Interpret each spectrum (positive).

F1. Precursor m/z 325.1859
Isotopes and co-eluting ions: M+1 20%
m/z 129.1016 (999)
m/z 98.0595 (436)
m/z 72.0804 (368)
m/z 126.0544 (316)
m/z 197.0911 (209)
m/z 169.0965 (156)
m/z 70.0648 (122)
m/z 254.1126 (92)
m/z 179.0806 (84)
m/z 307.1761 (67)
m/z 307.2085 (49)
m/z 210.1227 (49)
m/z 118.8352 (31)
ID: Ion C15H25N4O4+, likely [M+H]+ of C15H24N4O4; structure open. Likely class: Carboxylic acids and derivatives. Estimated probability 0.94. Retention 3.1 min. Collision energy 35.
Annotated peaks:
- 70.0648 = C4H8N+
- 72.0804 = C4H10N+
- 98.0595 = C5H8NO+
- 126.0544 = C6H8NO2+ (loss of C9H17N3O2)
- 129.1016 = C6H13N2O+ (loss of C9H12N2O3)
- 169.0965 = C8H13N2O2+ (loss of C7H12N2O2)
- 179.0806 = C9H11N2O2+ (loss of C6H14N2O2)
- 197.0911 = C9H13N2O3+ (loss of C6H12N2O)
- 210.1227 = C10H16N3O2+ (loss of C5H9NO2)
- 254.1126 = C11H16N3O4+ (loss of C4H9N)
Possible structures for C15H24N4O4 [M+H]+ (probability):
- CC(NC(=O)C1CCCN1C=O)C(=O)NCC(=O)N1CCCC1 (in silico) (16%)
- other (84%)

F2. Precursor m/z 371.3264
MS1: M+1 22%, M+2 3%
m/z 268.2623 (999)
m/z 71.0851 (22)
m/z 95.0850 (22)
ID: The ion is C21H43N2O3+. Estimated probability 1.00. Retention 3.1 min. Collision energy 35.
Annotated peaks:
- 268.2623 = C17H34NO+ (loss of C4H9NO2)

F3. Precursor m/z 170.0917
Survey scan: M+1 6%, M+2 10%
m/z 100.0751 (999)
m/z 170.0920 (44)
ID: Ion C7H12N3O2+, likely [M+H]+ of C7H11N3O2; structure open. Estimated probability 0.96. Retention 3.0 min. Collision energy 35.
Annotated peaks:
- 100.0751 = C5H10NO+ (loss of C2H2N2O)
- 170.0920 = C7H12N3O2+ (precursor)
Possible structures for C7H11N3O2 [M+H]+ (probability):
- COC1CC2C(=O)N=C(N)N2C1 (46%)
- other (54%)

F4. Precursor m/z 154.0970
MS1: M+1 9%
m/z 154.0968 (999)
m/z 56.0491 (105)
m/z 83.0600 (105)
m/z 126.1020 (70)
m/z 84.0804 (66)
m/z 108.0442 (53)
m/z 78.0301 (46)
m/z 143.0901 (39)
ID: The ion is C7H12N3O+. Estimated probability 0.99. Retention 3.1 min. Collision energy 35.
Annotated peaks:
- 56.0491 = C3H6N+ (loss of C4H6N2O)
- 83.0600 = C4H7N2+ (loss of C3H5NO)
- 84.0804 = C5H10N+ (loss of C2H2N2O)
- 108.0442 = C6H6NO+ (loss of CH6N2)
- 126.1020 = C6H12N3+ (loss of CO)
- 154.0968 = C7H12N3O+ (precursor)

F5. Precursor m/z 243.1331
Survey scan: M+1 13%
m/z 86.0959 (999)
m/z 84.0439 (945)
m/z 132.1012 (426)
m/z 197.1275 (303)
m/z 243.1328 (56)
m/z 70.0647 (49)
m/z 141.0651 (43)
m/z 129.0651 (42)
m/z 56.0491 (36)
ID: Level 3: related to the [M+H]+ ion of Pyroglutamylvaline, CC(C)C(NC(=O)C1CCC(=O)N1)C(=O)O, with +CH2 (+14.0157 Da). (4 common, 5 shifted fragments) Likely C11H18N2O4, observed as [M+H]+. Reads as one more CH2 (methylated form or homolog). The scaffold is a hypothesis. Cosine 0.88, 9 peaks. Retention 3.1 min. Collision energy 35.
Annotated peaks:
- 56.0491 = C3H6N+ (loss of C8H13NO4)
- 70.0647 = C4H8N+ (loss of C7H11NO4)
- 84.0439 = C4H6NO+ (loss of C7H13NO3)
- 86.0959 = C5H12N+ (loss of C6H7NO4)
- 129.0651 = C5H9N2O2+ (loss of C6H10O2)
- 132.1012 = C6H14NO2+ (loss of C5H5NO2)
- 197.1275 = C10H17N2O2+ (loss of CH2O2)
- 243.1328 = C11H19N2O4+ (precursor)

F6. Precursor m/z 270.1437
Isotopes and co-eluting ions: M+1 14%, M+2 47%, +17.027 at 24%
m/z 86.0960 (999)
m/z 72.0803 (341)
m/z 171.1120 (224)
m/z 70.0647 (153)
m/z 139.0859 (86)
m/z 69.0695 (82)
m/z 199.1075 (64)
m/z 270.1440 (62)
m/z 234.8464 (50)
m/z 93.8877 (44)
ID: Ion formula probably C12H20N3O4+. Estimated probability 0.84. Retention 3.1 min. Collision energy 35.
Annotated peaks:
- 69.0695 = C5H9+
- 70.0647 = C4H8N+
- 72.0803 = C4H10N+ (loss of C8H10N2O4)
- 86.0960 = C5H12N+ (loss of C7H8N2O4)
- 139.0859 = C7H11N2O+ (loss of C5H9NO3)
- 171.1120 = C8H15N2O2+ (loss of C4H5NO2)
- 199.1075 = C9H15N2O3+ (loss of C3H5NO)
- 270.1440 = C12H20N3O4+ (precursor)

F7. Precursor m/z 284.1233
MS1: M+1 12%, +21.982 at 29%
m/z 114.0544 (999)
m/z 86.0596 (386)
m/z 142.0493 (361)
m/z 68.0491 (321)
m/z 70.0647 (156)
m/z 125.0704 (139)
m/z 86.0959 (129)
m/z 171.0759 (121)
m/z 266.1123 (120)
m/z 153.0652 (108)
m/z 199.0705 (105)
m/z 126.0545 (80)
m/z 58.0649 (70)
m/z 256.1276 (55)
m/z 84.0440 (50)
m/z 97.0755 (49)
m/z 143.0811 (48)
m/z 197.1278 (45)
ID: The ion is C12H18N3O5+. Likely class: Carboxylic acids and derivatives. Estimated probability 1.00. Retention 3.1 min. Collision energy 35.
Annotated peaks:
- 58.0649 = C3H8N+
- 68.0491 = C4H6N+
- 70.0647 = C4H8N+
- 84.0440 = C4H6NO+
- 86.0596 = C4H8NO+ (loss of C8H10N2O4)
- 86.0959 = C5H12N+ (loss of C7H6N2O5)
- 97.0755 = C5H9N2+ (loss of C7H9NO5)
- 114.0544 = C5H8NO2+ (loss of C7H10N2O3)
- 125.0704 = C6H9N2O+ (loss of C6H9NO4)
- 126.0545 = C6H8NO2+ (loss of C6H10N2O3)
- 142.0493 = C6H8NO3+ (loss of C6H10N2O2)
- 143.0811 = C6H11N2O2+ (loss of C6H7NO3)
- 153.0652 = C7H9N2O2+ (loss of C5H9NO3)
- 171.0759 = C7H11N2O3+ (loss of C5H7NO2)
- 197.1278 = C10H17N2O2+ (loss of C2HNO3)
- 199.0705 = C8H11N2O4+ (loss of C4H7NO)
- 256.1276 = C11H18N3O4+ (loss of CO)
- 266.1123 = C12H16N3O4+ (loss of H2O)

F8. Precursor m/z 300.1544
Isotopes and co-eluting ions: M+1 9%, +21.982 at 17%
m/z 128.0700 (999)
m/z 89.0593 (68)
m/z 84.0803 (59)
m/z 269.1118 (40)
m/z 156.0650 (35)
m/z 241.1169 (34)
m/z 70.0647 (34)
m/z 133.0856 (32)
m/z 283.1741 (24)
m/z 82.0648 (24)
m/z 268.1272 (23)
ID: Ion C13H22N3O5+, likely [M+H]+ of C13H21N3O5; structure open. Likely class: Carboxylic acids and derivatives. Estimated probability 1.00. Retention 3.1 min. Collision energy 35.
Annotated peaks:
- 84.0803 = C5H10N+
- 89.0593 = C4H9O2+
- 128.0700 = C6H10NO2+ (loss of C7H12N2O3)
- 269.1118 = C12H17N2O5+ (loss of CH5N)

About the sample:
MS platform: Obitrap ID-X Tribrid
Study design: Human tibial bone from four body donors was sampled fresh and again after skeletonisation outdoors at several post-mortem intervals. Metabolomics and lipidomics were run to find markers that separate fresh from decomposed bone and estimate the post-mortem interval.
Sample metadata: method: HILIC, positive ESI, metabolomics; run type: pooled QC; material: Bone
Data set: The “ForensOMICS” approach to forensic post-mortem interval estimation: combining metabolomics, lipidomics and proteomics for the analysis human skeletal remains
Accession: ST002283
